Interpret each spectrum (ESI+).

{"id": "S1", "parent_mz": 410.4716, "charge": "1+", "mz": [57.0703, 71.0857, 81.0706, 85.1012, 95.0864, 186.2242, 214.2555, 242.2870, 410.4717], "relInt": [6, 4, 1, 3, 1, 1, 1, 1, 100], "ion": ["C4H9+", "C5H11+", "", "C6H13+", "", "", "", "", "C28H60N+ precursor"]}
-> The ion is C28H60N+. Likely class: Organonitrogen compounds. Confidence 0.99. RT = 341 s

{"id": "S2", "parent_mz": 834.5931, "charge": "1+", "mz": [184.0760, 224.2406, 236.2369, 237.2441, 254.2513, 264.2679, 265.2758, 282.2811, 492.4794, 493.4910], "relInt": [7, 9, 100, 17, 7, 61, 13, 6, 19, 9], "ion": ["C12H10NO+", "", "C16H30N+", "", "", "C18H34N+", "", "", "C32H62NO2+", ""]}
-> Ion C44H84NO13+, likely [M+H]+ of C44H83NO13; structure open. Likely class: Sphingolipids. Confidence 0.96. RT = 356 s

{"id": "S3", "parent_mz": 401.3413, "charge": "1+", "mz": [81.0699, 95.0854, 107.0863, 109.1010, 159.1189, 175.1116, 273.1524, 365.3194, 383.3297, 401.3412], "relInt": [16, 16, 4, 8, 7, 9, 5, 9, 12, 100], "ion": ["C6H9+", "C7H11+", "C8H11+", "C8H13+", "", "C12H15O+", "", "C27H41+ (loss of 2 H2O)", "C27H43O+ (loss of H2O)", "C27H45O2+ precursor"]}
-> The ion is C27H45O2+. Likely class: Steroids and steroid derivatives. Confidence 1.00. RT = 355 s

{"id": "S4", "parent_mz": 530.3700, "charge": "1+", "mz": [71.0857, 73.0286, 85.1012, 89.0596, 104.1069, 121.0648, 133.0859, 165.0909, 359.2058, 361.2323], "relInt": [50, 100, 31, 78, 46, 44, 54, 34, 35, 45], "ion": ["C5H11+", "C3H5O2+", "C6H13+", "", "", "C8H9O+", "", "C10H13O2+", "C18H31O7+", ""]}
-> The ion is C28H52NO8+. Confidence 0.91. RT = 330 s

{"id": "S5", "parent_mz": 756.6327, "charge": "1+", "mz": [82.0656, 224.2398, 236.2369, 237.2434, 252.2712, 254.2492, 264.2676, 265.2718, 282.2810, 576.5789], "relInt": [5, 6, 92, 14, 6, 7, 100, 26, 6, 5], "ion": ["C5H8N+", "", "C16H30N+", "", "", "C16H32NO+", "C18H34N+", "", "", ""]}
-> Lipid: HexCer 38:1;O2 (C44H85NO8, [M+H]+). Sum composition; the individual chains are not resolved. RT = 433 s

{"id": "S6", "parent_mz": 536.3738, "charge": "1+", "mz": [60.0811, 86.0964, 104.1069, 105.1103, 124.9998, 184.0733, 185.0766, 282.2777, 518.3598, 536.3700], "relInt": [5, 18, 86, 7, 7, 100, 6, 2, 4, 11], "ion": ["C3H10N+", "C5H12N+", "C5H14NO+", "", "C2H6O4P+", "C5H15NO4P+", "", "", "", "C27H55NO7P+ precursor"]}
-> Ion C27H55NO7P+, likely [M+H]+ of C27H54NO7P; structure open. Confidence 0.97. RT = 318 s.
Chance of each structure for C27H54NO7P [M+H]+: CCCCCCC1CC1CCCCCCCCCC(=O)OCC(O)COP(=O)([O-])OCC[N+](C)(C)C, p=0.13 | none of these, p=0.87

{"id": "S7", "parent_mz": 300.2889, "charge": "1+", "mz": [57.0703, 71.0857, 81.0706, 95.0854, 149.0199, 184.0754, 256.0070, 273.0048, 282.2780, 283.2809], "relInt": [38, 25, 17, 37, 20, 20, 18, 38, 100, 21], "ion": ["C4H9+", "C5H11+", "C6H9+", "C7H11+", "", "", "", "", "C18H36NO+ (loss of H2O)", ""]}
-> The ion is C18H38NO2+. Confidence 1.00. RT = 290 s

{"id": "S8", "parent_mz": 386.3261, "charge": "1+", "mz": [57.0706, 60.0812, 84.0808, 85.0284, 95.0860, 112.1008, 184.0761, 302.0241, 327.2581, 386.3259], "relInt": [8, 14, 40, 100, 5, 9, 31, 13, 7, 44], "ion": ["C4H9+", "C3H10N+", "C5H10N+", "C4H5O2+", "C7H11+", "", "", "", "", "C22H44NO4+ precursor"]}
-> The ion is best explained as C22H44NO4+. RT = 298 s

{"id": "S9", "parent_mz": 463.3794, "charge": "1+", "mz": [57.0707, 69.0706, 83.0861, 95.0862, 97.1020, 111.1178, 139.0753, 177.0911, 445.3669, 463.3796], "relInt": [12, 12, 14, 11, 10, 11, 17, 41, 19, 100], "ion": ["C4H9+", "C5H9+", "C6H11+", "C7H11+", "C7H13+", "", "C8H11O2+", "C11H13O2+", "C29H49O3+ (loss of H2O)", "C29H51O4+ precursor"]}
-> The ion is C29H51O4+. Confidence 0.99. RT = 344 s

{"id": "S10", "parent_mz": 251.2002, "charge": "1+", "mz": [67.0545, 81.0699, 93.0697, 95.0854, 107.0852, 109.1012, 121.1012, 123.1167, 135.1167, 251.2000], "relInt": [72, 100, 25, 69, 20, 41, 39, 23, 34, 35], "ion": ["C5H7+", "C6H9+", "C7H9+", "C7H11+", "C8H11+", "C8H13+", "C9H13+", "C9H15+", "C10H15+", "C16H27O2+ precursor"]}
-> The ion is C16H27O2+. Likely class: Fatty Acyls. Confidence 1.00. RT = 346 s

{"id": "S11", "parent_mz": 609.3616, "charge": "1+", "mz": [145.1025, 147.1170, 159.1186, 161.1344, 173.1351, 184.0734, 255.2102, 256.2134, 273.2251, 449.2534], "relInt": [7, 13, 7, 8, 8, 13, 100, 24, 27, 17], "ion": ["", "C11H15+", "", "", "", "C9H12O4+•", "C19H27+", "", "", "C25H37O7+"]}
-> Ion C33H53O10+, likely [M+H]+ of C33H52O10; structure open. Likely class: Steroids and steroid derivatives. Confidence 0.96. RT = 288 s

{"id": "S12", "parent_mz": 450.3800, "charge": "1+", "mz": [57.0707, 71.0863, 73.0292, 81.0704, 83.0861, 89.0605, 95.0865, 97.1021, 133.0871, 415.3598], "relInt": [59, 55, 59, 31, 27, 100, 54, 54, 46, 25], "ion": ["C4H9+", "C5H11+", "C3H5O2+", "C6H9+", "C6H11+", "", "C7H11+", "C7H13+", "", ""]}
-> The ion is C24H52NO6+. Likely class: Carboxylic acids and derivatives. Confidence 1.00. RT = 350 s

{"id": "S13", "parent_mz": 382.2952, "charge": "1+", "mz": [60.0815, 69.0706, 81.0705, 83.0864, 85.0283, 95.0861, 109.1021, 123.1179, 302.0247, 382.2941], "relInt": [19, 50, 16, 12, 100, 11, 33, 32, 10, 87], "ion": ["C3H10N+", "C5H9+", "C6H9+", "C6H11+", "C4H5O2+", "C7H11+", "C8H13+", "", "", "C22H40NO4+ precursor"]}
-> The ion is C22H40NO4+. Confidence 1.00. RT = 267 s

{"id": "S14", "parent_mz": 644.3800, "charge": "1+", "mz": [86.0600, 86.0963, 104.1069, 140.0706, 146.9818, 152.0706, 184.0733, 341.3045, 342.3081, 461.3225], "relInt": [19, 26, 23, 16, 20, 19, 72, 100, 27, 18], "ion": ["C4H8NO+", "C5H12N+", "C5H14NO+", "C7H10NO2+", "", "C8H10NO2+", "C5H15NO4P+", "C21H41O3+", "", ""]}
-> The ion is C29H59NO12P+. Confidence 0.94. RT = 315 s.
Chance of each structure for C29H58NO12P [M+H]+: CCCCCCCCCCCCCCCCCC(=O)OC(CO)COP(=O)(O)OCCNCC1(O)OCC(O)C(O)C1O, p=0.10 | CCCCCCCCCCCCCCCCCC(=O)OCC(O)COP(=O)(O)OCCNCC1(O)OCC(O)C(O)C1O, p=0.09 | CCCCCCCCCCCCCCCCCC(=O)OCC(O)COP(=O)(O)OCCNC1OC(CO)C(O)C(O)C1O (in silico), p=0.04 | CCCCCCCCCCCCCCCCCC(=O)OC(CO)COP(=O)(O)OCCNC1OC(CO)C(O)C(O)C1O (in silico), p=0.03 | none of these, p=0.74

{"id": "S15", "parent_mz": 340.2480, "charge": "1+", "mz": [58.0658, 59.0737, 60.0816, 81.0705, 85.0283, 95.0864, 109.1021, 202.1112, 281.1756, 340.2470], "relInt": [7, 5, 4, 11, 100, 15, 5, 3, 8, 34], "ion": ["C3H8N+", "", "C3H10N+", "C6H9+", "C4H5O2+", "C7H11+", "C8H13+", "", "C16H25O4+ (loss of C3H9N)", "C19H34NO4+ precursor"]}
-> Level 3: CAR 12:2 | C19H33NO4 | [M+H]+. RT = 238 s

{"id": "S16", "parent_mz": 884.6060, "charge": "1+", "mz": [182.0517, 201.0395, 203.0545, 347.0952, 365.1047, 384.9768, 429.2497, 722.5619, 723.5701, 884.6067], "relInt": [5, 6, 9, 40, 30, 5, 5, 9, 7, 100], "ion": ["", "C8H9O6+", "C8H11O6+", "", "C12H22NaO11+", "", "C22H37O8+", "", "C41H80NaO8+", "C46H87NNaO13+ precursor"]}
-> Lipid Hex2Cer 34:1;O2 (C46H87NO13, [M+Na]+); chains and positions are not fixed. Confidence 0.99. RT = 370 s

{"id": "S17", "parent_mz": 728.6031, "charge": "1+", "mz": [95.0856, 236.2372, 252.2721, 264.2677, 265.2714, 282.2811, 397.7445, 530.5405, 548.5494, 549.5550], "relInt": [3, 26, 11, 100, 22, 9, 3, 3, 5, 4], "ion": ["", "C16H30N+", "", "C18H34N+", "", "", "", "", "", ""]}
-> Lipid: HexCer 18:1;O2/18:0 (C42H81NO8, [M+H]+). Double-bond positions are not determined. RT = 401 s

{"id": "S18", "parent_mz": 496.3416, "charge": "1+", "mz": [60.0813, 81.0704, 86.0964, 104.1068, 105.1109, 125.0008, 184.0733, 185.0793, 478.3332, 496.3407], "relInt": [6, 2, 14, 74, 2, 2, 100, 3, 2, 13], "ion": ["C3H10N+", "", "C5H12N+", "C5H14NO+", "", "", "C5H15NO4P+", "", "", "C24H51NO7P+ precursor"]}
-> C24H51NO7P, seen as [M]+: LPC 16:0. Branching and the place of the chain on the backbone are not determined. RT = 269 s

{"id": "S19", "parent_mz": 417.3353, "charge": "1+", "mz": [81.0699, 83.0856, 95.0854, 109.1012, 119.0857, 121.1025, 191.1065, 315.3044, 399.3253, 417.3350], "relInt": [82, 57, 100, 65, 45, 52, 47, 50, 57, 75], "ion": ["C6H9+", "C6H11+", "C7H11+", "C8H13+", "C9H11+", "", "C12H15O2+", "", "C27H43O2+ (loss of H2O)", "C27H45O3+ precursor"]}
-> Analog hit: 22R-hydroxycholesterol (LMST01010086) | CC(C)CCC(O)C(C)C1CCC2C3CC=C4CC(O)CCC4(C)C3CCC12C | [M+H-H2O]+ | delta +31.9898 | +O2. Ion formula C27H45O3+. The link is tentative. RT = 340 s

{"id": "S20", "parent_mz": 808.6675, "charge": "1+", "mz": [163.0812, 250.2555, 262.2522, 263.2591, 264.2680, 265.2740, 280.2675, 312.7910, 628.6125, 648.5343], "relInt": [3, 4, 100, 16, 40, 6, 11, 3, 6, 3], "ion": ["", "", "C18H32N+", "", "C18H34N+", "", "", "", "", ""]}
-> HexCer 42:3;O2, C48H89NO8, [M+H]+; hexosylceramide by its class-specific fragments. Sum composition; the individual chains are not resolved. RT = 434 s

{"id": "S21", "parent_mz": 556.3056, "charge": "1+", "mz": [91.0540, 92.0582, 109.1015, 135.0808, 162.9934, 164.1073, 181.1030, 209.1203, 336.4064, 556.3021], "relInt": [100, 9, 5, 44, 5, 36, 9, 28, 5, 45], "ion": ["C7H7+", "", "C8H13+", "C9H11O+", "", "C10H14NO+", "", "C15H15N+•", "", "C35H42NO5+ precursor"]}
-> Ion C35H42NO5+, likely [M+H]+ of C35H41NO5; structure open. Likely class: Benzene and substituted derivatives. Confidence 0.97. RT = 242 s.
Chance of each structure for C35H41NO5 [M+H]+: CC(C)(c1ccc(OCC(O)CO)cc1)c1ccc(OCC(O)CN(Cc2ccccc2)Cc2ccccc2)cc1 (in silico), p=0.11 | CC(C)(c1ccc(OCC(O)CNCc2ccccc2)cc1)c1ccc(OCC(O)COCc2ccccc2)cc1 (in silico), p=0.10 | none of these, p=0.79

{"id": "S22", "parent_mz": 672.4200, "charge": "1+", "mz": [67.0545, 86.0964, 109.1011, 146.9817, 184.0733, 489.3549, 490.3585, 613.3466, 614.3497, 672.4204], "relInt": [12, 88, 21, 87, 37, 100, 35, 46, 19, 14], "ion": ["C5H7+", "C5H12N+", "C8H13+", "C2H5NaO4P+", "", "", "", "C30H55NaO9P+ (loss of C3H9N)", "", "C33H64NNaO9P+ precursor"]}
-> Lipid PC 25:1;O (C33H64NO9P, [M+Na]+); chains and positions are not fixed. Confidence 0.94. RT = 327 s

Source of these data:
Sample origin: Homo sapiens
Mass spectrometer: Q Exactive
Preparation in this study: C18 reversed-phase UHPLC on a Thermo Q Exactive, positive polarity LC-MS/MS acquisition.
Material: blood plasma
Method: C18 RP-UHPLC, positive mode, Q Exactive
Project: ONR HumanStudy
Tags: Sleep
MassIVE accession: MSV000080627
